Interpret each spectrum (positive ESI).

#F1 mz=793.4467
faint, up to 10%: 87.0553 [C3H7N2O+] / 120.0809 [C8H10N+] / 136.0758 / 184.1076 / 233.1645 / 256.1443 [C15H18N3O+] / 316.1498 [C13H22N3O6+] / 444.2448 / 591.3170
moderate, 10 to 40%: 70.0655 [C4H8N+] / 86.0965 [C5H12N+] / 201.1233 [C9H17N2O3+] / 209.0922 [C10H13N2O3+] / 226.1187 [C10H16N3O3+] / 244.1293 [C10H18N3O4+]
intense, over 40%: 84.0809 [C5H10N+] / 129.1023 [C6H13N2O+] / 173.1285 [C8H17N2O2+]
ID: Likely formula C37H60N8O11 ([M+H]+, ion C37H61N8O11+). (p = 0.97). Retention time: 3.1 min.

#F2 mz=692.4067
faint, up to 10%: 72.0810 / 73.0286 [C3H5O2+] / 83.0493 [C5H7O+] / 86.0965 / 125.0599 [C7H9O2+] / 131.0703 [C6H11O3+] / 156.0770 / 173.0812 [C8H13O4+]
moderate, 10 to 40%: 69.0338 [C4H5O+] / 70.0653 / 87.0441 [C4H7O2+] / 99.0441 [C5H7O2+] / 110.0712 / 111.0440 [C6H7O2+] / 155.0703 [C8H11O3+] / 177.1122 [C8H17O4+]
intense, over 40%: 89.0598 [C4H9O2+] / 133.0860 [C6H13O3+]
ID: Likely formula C30H58O16 ([M+NH4]+, ion C30H62NO16+). (p = 0.95). Retention time: 3.1 min.

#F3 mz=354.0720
faint, up to 10%: 70.0655 / 86.0968 / 108.0443 [C6H6NO+] / 120.0808 / 121.0522 / 127.0582 / 139.0621 / 171.0306 / 306.0679 [C14H10F2N3O3+ (loss of CH4S)] / 320.0844 [C15H12F2N3O3+ (loss of H2S)]
moderate, 10 to 40%: 156.0656 / 185.0522 [C8H7F2N2O+ (loss of C7H7NO2S)] / 321.0912 [C15H13F2N3O3+•]
intense, over 40%: 110.0602 [C6H8NO+] / 126.0551 [C6H8NO2+] / 138.0551 [C7H8NO2+] / 170.0272 [C7H8NO2S+ (loss of C8H6F2N2O)] / 354.0735 [C15H14F2N3O3S+ (precursor)]
ID: Formula C15H13F2N3O3S, ion [M+H]+. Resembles 4'-O-Demethyl pantoprazole sulfide (COc1c(CSc2nc3ccc(OC(F)F)cc3[nH]2)[nH]ccc1=O) but not peak for peak; possibly an isomer. Retention time: 3.6 min.

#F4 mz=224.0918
faint, up to 10%: 84.0809 / 108.0444 [C6H6NO+ (loss of C5H8O3)] / 110.0601 / 137.0429 / 155.9749 / 156.9829 / 159.9693 / 177.9567 / 178.0865 [C10H12NO2+ (loss of CH2O2)] / 180.1021 [C10H14NO2+ (loss of CO2)] / 200.9728 / 207.0846
moderate, 10 to 40%: 71.0494 / 154.0500 [C7H8NO3+ (loss of C4H6O)]
intense, over 40%: 136.0394 [C7H6NO2+ (loss of C4H8O2)] / 206.0814 [C11H12NO3+ (loss of H2O)] / 224.0920 [C11H14NO4+ (precursor)]
ID: Level 3: related to the [M+H]+ ion of N-Acetyl Mesalazine, CC(=O)Nc1ccc(O)c(C(=O)O)c1, with +C2H4 (+28.0313 Da). Likely C11H13NO4, observed as [M+H]+. Retention time: 3.0 min.

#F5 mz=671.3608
faint, up to 10%: 84.0808 / 86.0966 [C5H12N+] / 118.0863 [C5H12NO2+] / 183.1128 / 187.1445 / 217.1552 [C10H21N2O3+] / 228.1065 / 229.1181 [C10H17N2O4+] / 298.1759 / 327.1740 / 444.2531
moderate, 10 to 40%: 72.0810 [C4H10N+] / 201.1233 [C9H17N2O3+] / 326.1708 [C15H24N3O5+] / 443.2501
intense, over 40%: 70.0654 [C4H8N+] / 199.1077 [C9H15N2O3+] / 227.1028 [C10H15N2O4+]
ID: Likely formula C30H50N6O11 ([M+H]+, ion C30H51N6O11+). Likely class: Polypeptides. (p = 0.93). Retention time: 3.0 min.

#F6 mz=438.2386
faint, up to 10%: 84.0809 / 110.0713 / 120.0808 / 129.1021 / 203.1179 [C12H15N2O+] / 205.1054 / 218.1179 / 274.1914 [C16H24N3O+ (loss of C9H8O3)] / 293.2048
moderate, 10 to 40%: 70.0655 / 72.0811 [C4H10N+] / 86.0966 / 221.1285 [C12H17N2O2+] / 275.1747 [C16H23N2O2+ (loss of C9H9NO2)]
intense, over 40%: 147.0441 [C9H7O2+] / 204.1021 [C12H14NO2+] / 292.2015 [C16H26N3O2+ (loss of C9H6O2)] / 438.2383 [C25H32N3O4+ (precursor)]
ID: [M+H]+ of C25H31N3O4. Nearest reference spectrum Dicoumaroyl Spermidine, O=C(C=Cc1ccc(O)cc1)NCCCCNCCCNC(=O)C=Cc1ccc(O)cc1; the fit is partial, so an isomer is as likely. Class: Benzene and substituted derivatives. Retention time: 3.1 min.

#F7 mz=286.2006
faint, up to 10%: 55.0547 / 86.0317 / 97.1012 [C7H13+ (loss of C8H15NO4)] / 125.0961 / 144.1019 / 228.1313
moderate, 10 to 40%: 60.0812 [C3H10N+] / 227.1279 [C12H19O4+ (loss of C3H9N)]
intense, over 40%: 85.0285 [C4H5O2+] / 286.2009 [C15H28NO4+ (precursor)]
ID: Ion formula C15H28NO4+; adduct and structure open. Likely class: Fatty Acyls. (p = 1.00). Retention time: 3.4 min.

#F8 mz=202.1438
faint, up to 10%: 58.0657 / 72.0811 / 81.0699 / 84.0808 / 84.9599 / 87.0998 / 156.1384 [C9H18NO+ (loss of CH2O2)] / 162.0070
moderate, 10 to 40%: 71.0494 [C4H7O+ (loss of C6H13NO2)] / 112.1121 [C7H14N+ (loss of C3H6O3)] / 129.1386
intense, over 40%: 86.0966 [C5H12N+ (loss of C5H8O3)] / 132.1020 [C6H14NO2+ (loss of C4H6O)]
ID: Likely formula C10H19NO3 ([M+H]+, ion C10H20NO3+). Likely class: Carboxylic acids and derivatives. (p = 0.97). Retention time: 3.3 min.

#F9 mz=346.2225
faint, up to 10%: 69.0702 / 81.0701 [C6H9+] / 86.0965 [C5H12N+] / 93.0699 / 144.1020 [C7H14NO2+] / 149.0961 / 173.1287 / 185.1173 [C10H17O3+ (loss of C7H15NO3)] / 204.1314 / 241.1434 [C13H21O4+ (loss of C4H11NO2)] / 269.1382 [C14H21O5+ (loss of C3H11NO)]
moderate, 10 to 40%: 60.0812 [C3H10N+] / 121.1012 [C9H13+] / 139.1118 [C9H15O+] / 287.1486 [C14H23O6+ (loss of C3H9N)]
intense, over 40%: 85.0285 [C4H5O2+] / 203.1278 [C10H19O4+ (loss of C7H13NO2)] / 346.2227 [C17H32NO6+ (precursor)]
ID: Lipid: CAR 10:1;O2 (C17H31NO6, [M+H]+). Retention time: 3.1 min.

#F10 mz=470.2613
faint, up to 10%: 129.0660 [C5H9N2O2+]
moderate, 10 to 40%: 72.0811 [C4H10N+] / 84.0809 [C5H10N+] / 120.0808 [C8H10N+] / 132.1019 [C6H14NO2+] / 197.1285 [C10H17N2O2+] / 211.1078 [C10H15N2O3+] / 229.1551 [C11H21N2O3+] / 242.1501 [C11H20N3O3+] / 243.1337 [C11H19N2O4+] / 299.1021 / 317.1130 / 339.1666 [C15H23N4O5+ (loss of C6H13NO2)]
intense, over 40%: 70.0655 [C4H8N+] / 84.0445 [C4H6NO+] / 86.0965 [C5H12N+] / 101.0710 [C4H9N2O+] / 183.1129 [C9H15N2O2+]
ID: Likely formula C21H35N5O7 ([M+H]+, ion C21H36N5O7+). Likely class: Polypeptides. (p = 0.94). Retention time: 3.0 min.

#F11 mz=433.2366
faint, up to 10%: 70.0655 [C4H8N+] / 81.0701 [C6H9+] / 84.0809 [C5H10N+] / 86.0965 [C5H12N+] / 109.1012 [C8H13+] / 122.0270 [C3H8NO2S+] / 123.1169 [C9H15+] / 126.0551 [C6H8NO2+] / 133.1012 [C10H13+] / 298.2007 [C16H28NO4+ (loss of C4H9NO2S)]
moderate, 10 to 40%: 60.0812 [C3H10N+] / 130.0863 [C6H12NO2+] / 144.1020 [C7H14NO2+] / 151.1118 [C10H15O+] / 169.1223 [C10H17O2+] / 253.1434 [C14H21O4+ (loss of C6H16N2O2S)]
intense, over 40%: 85.0285 [C4H5O2+] / 433.2369 [C20H37N2O6S+ (precursor)]
ID: Likely formula C20H36N2O6S ([M+H]+, ion C20H37N2O6S+). (p = 0.92). Retention time: 3.0 min.
Candidates for C20H36N2O6S [M+H]+, with the chance of each: CCCCCC=CC(CC(=O)OC(CC(=O)[O-])C[N+](C)(C)C)SCC(N)C(=O)O (in silico), p=0.14; CCCCCC=CC(CC(=O)OC(CCC(=O)[O-])[N+](C)(C)C)SCC(N)C(=O)O (in silico), p=0.03; something else, p=0.83

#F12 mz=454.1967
faint, up to 10%: 71.0687 / 72.0811 / 84.0445 [C4H6NO+] / 84.0809 [C5H10N+] / 110.0714 / 120.0807 / 129.1023 [C6H13N2O+] / 180.1021 / 197.1284 [C10H17N2O2+]
moderate, 10 to 40%: 86.0965 [C5H12N+] / 230.1582 / 311.1020 [C17H15N2O4+ (loss of C7H13NO2)] / 312.1092 [C17H16N2O4+•] / 329.1131 [C17H17N2O5+ (loss of C7H11NO)] / 330.1203 [C17H18N2O5+•] / 454.1973 [C24H28N3O6+ (precursor)]
intense, over 40%: 70.0654 [C4H8N+] / 229.1548 [C11H21N2O3+]
ID: C24H28N3O6+ fits the precursor and fragments; [M+H]+ of C24H27N3O6. Structure not assigned. Retention time: 3.4 min.

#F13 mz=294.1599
faint, up to 10%: 83.0604 [C4H7N2+] / 84.0807 / 86.0965 / 107.0491 / 146.0598 / 151.0480 / 152.0319 / 169.0587 / 171.1000 / 182.0964 [C13H12N+ (loss of C5H8N2O)] / 185.1156 / 188.0708 / 213.1107 / 276.1206
moderate, 10 to 40%: 184.1122 [C13H14N+ (loss of C5H6N2O)] / 212.1071 [C14H14NO+ (loss of C4H6N2)]
intense, over 40%: 170.0965 [C12H12N+ (loss of C6H8N2O)] / 294.1597 [C18H20N3O+ (precursor)]
ID: Putatively ondansetron (C18H19N3O, [M+H]+): Cc1nccn1CC1CCc2c(c3ccccc3n2C)C1=O. Belongs to Organoheterocyclic compounds > Indoles and derivatives. Retention time: 3.2 min.

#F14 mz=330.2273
faint, up to 10%: 59.0496 / 70.0654 / 83.0857 / 85.0649 / 86.0965 / 110.1045 / 128.1153 / 144.1021 [C7H14NO2+ (loss of C10H18O3)] / 145.0495 / 187.1334 / 271.1541 [C14H23O5+ (loss of C3H9N)] / 271.2042
moderate, 10 to 40%: 60.0812 [C3H10N+] / 67.0546 [C5H7+] / 85.0285 [C4H5O2+]
intense, over 40%: 109.1013 [C8H13+] / 127.1118 [C8H15O+] / 330.2274 [C17H32NO5+ (precursor)]
ID: Likely formula C17H31NO5 ([M+H]+, ion C17H32NO5+). (p = 0.90). Retention time: 3.5 min.

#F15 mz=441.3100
faint, up to 10%: 84.0444 [C4H6NO+] / 110.0712 [C5H8N3+] / 116.0704 [C5H10NO2+] / 183.1493 [C10H19N2O+] / 211.1444 [C11H19N2O2+] / 213.1599 [C11H21N2O2+] / 230.1580 / 231.1128 [C13H15N2O2+] / 249.1229
moderate, 10 to 40%: 72.0810 [C4H10N+] / 84.0809 [C5H10N+] / 129.1022 [C6H13N2O+] / 166.0867 [C9H12NO2+] / 185.1648 [C10H21N2O+]
intense, over 40%: 70.0654 [C4H8N+] / 86.0965 [C5H12N+] / 120.0808 [C8H10N+] / 229.1548 [C11H21N2O3+]
ID: Likely formula C22H40N4O5 ([M+H]+, ion C22H41N4O5+). (p = 0.95). Retention time: 3.1 min.

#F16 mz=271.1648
faint, up to 10%: 67.0546 / 81.0700 / 83.0857 [C6H11+ (loss of C7H12N2O4)] / 102.0550 / 131.0534 / 183.0806 / 254.1385 / 271.1651 [C13H23N2O4+ (precursor)]
moderate, 10 to 40%: 55.0547 [C4H7+] / 83.0605 [C4H7N2+ (loss of C9H16O4)] / 84.0445 [C4H6NO+ (loss of C9H17NO3)] / 97.1012 [C7H13+ (loss of C6H10N2O4)] / 101.0710 [C4H9N2O+ (loss of C9H14O3)] / 125.0961 [C8H13O+ (loss of C5H10N2O3)] / 129.0658 [C5H9N2O2+ (loss of C8H14O2)] / 142.1227 [C8H16NO+ (loss of C5H7NO3)] / 147.0764 [C5H11N2O3+ (loss of C8H12O)]
intense, over 40%: 130.0499 [C5H8NO3+ (loss of C8H15NO)]
ID: Likely formula C13H22N2O4 ([M+H]+, ion C13H23N2O4+). Likely class: Carboxylic acids and derivatives. (p = 0.92). Retention time: 3.1 min.

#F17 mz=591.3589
faint, up to 10%: 70.0655 / 72.0811 / 73.0651 / 86.0965 / 90.0630 / 107.0704 / 116.0706 / 131.0704 [C6H11O3+] / 136.0757 / 185.1650 / 213.1599 / 279.1339 / 312.2275 / 447.3476
moderate, 10 to 40%: 87.0442 [C4H7O2+] / 177.1122 [C8H17O4+]
intense, over 40%: 89.0598 [C4H9O2+] / 133.0860 [C6H13O3+]
ID: C26H54O14, [M+H]+: HO-PEG13-OH or an isomer (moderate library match). OCCOCCOCCOCCOCCOCCOCCOCCOCCOCCOCCOCCOCCO. Retention time: 3.0 min.

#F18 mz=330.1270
faint, up to 10%: 60.0813 / 72.0811 / 84.0809 / 93.0698 / 136.0756 [C8H10NO+ (loss of C9H10N2OS)] / 150.0913 [C9H12NO+ (loss of C8H8N2OS)] / 183.0671
moderate, 10 to 40%: 70.0654 / 85.0285 / 86.0965 / 109.1013 / 120.0808 [C8H10N+] / 151.0993 [C9H13NO+•] / 168.1021 [C9H14NO2+ (loss of C8H6N2S)] / 297.1467 [C17H19N3O2+•]
intense, over 40%: 149.0710 [C8H9N2O+ (loss of C9H11NOS)] / 182.0635 [C9H12NOS+ (loss of C8H8N2O)] / 330.1270 [C17H20N3O2S+ (precursor)]
ID: C17H19N3O2S, [M+H]+: Ufiprazole or an isomer (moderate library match). COc1ccc2[nH]c(SCc3ncc(C)c(OC)c3C)nc2c1. Compound class: Organoheterocyclic compounds / Benzimidazoles. Retention time: 3.4 min.

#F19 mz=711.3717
faint, up to 10%: 72.0811 / 121.0842 / 199.1078 [C9H15N2O3+] / 207.1134 [C11H15N2O2+] / 218.1218 / 245.1281 / 364.1865 [C18H26N3O5+] / 449.2534 / 467.2674 / 477.2495
moderate, 10 to 40%: 86.0965 [C5H12N+] / 233.1650 [C14H21N2O+] / 261.1597 [C15H21N2O2+] / 330.1810 [C18H24N3O3+] / 348.1919 [C18H26N3O4+]
intense, over 40%: 70.0654 [C4H8N+] / 120.0809 [C8H10N+] / 217.1184 [C9H17N2O4+]
ID: Likely formula C36H50N6O9 ([M+H]+, ion C36H51N6O9+). Likely class: Polypeptides. (p = 1.00). Retention time: 3.5 min.

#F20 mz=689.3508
faint, up to 10%: 74.0603 [C3H8NO+] / 98.0601 / 116.0707 [C5H10NO2+] / 120.0808 [C8H10N+] / 126.0549 [C6H8NO2+] / 153.1025 / 171.1127 [C8H15N2O2+] / 195.1131 [C10H15N2O2+] / 199.1077 [C9H15N2O3+] / 216.1427 / 231.1132 [C13H15N2O2+] / 249.1231 [C13H17N2O3+] / 259.1073 / 313.1945 / 413.2404 [C19H33N4O6+]
intense, over 40%: 70.0654 [C4H8N+] / 215.1393 [C10H19N2O3+] / 312.1913 [C15H26N3O4+]
ID: Likely formula C33H48N6O10 ([M+H]+, ion C33H49N6O10+). Likely class: Polypeptides. (p = 0.99). Retention time: 3.0 min.
Candidates for C33H48N6O10 [M+H]+, with the chance of each: CC(C)C(NC(=O)C1CCCN1C(=O)C1CCCN1C(=O)C(NC(=O)C(Cc1ccccc1)NC(=O)C(N)CCC(=O)O)C(C)O)C(=O)O (in silico), p=0.21; something else, p=0.79

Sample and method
Mass spectrometer: Q Exactive
Preparation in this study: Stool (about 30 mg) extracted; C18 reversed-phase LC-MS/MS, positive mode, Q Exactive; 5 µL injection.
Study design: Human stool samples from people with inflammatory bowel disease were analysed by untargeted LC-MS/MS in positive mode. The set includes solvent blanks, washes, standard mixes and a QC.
Run type: pooled QC
Method: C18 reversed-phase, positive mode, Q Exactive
Study: SEED - Hyperbaric
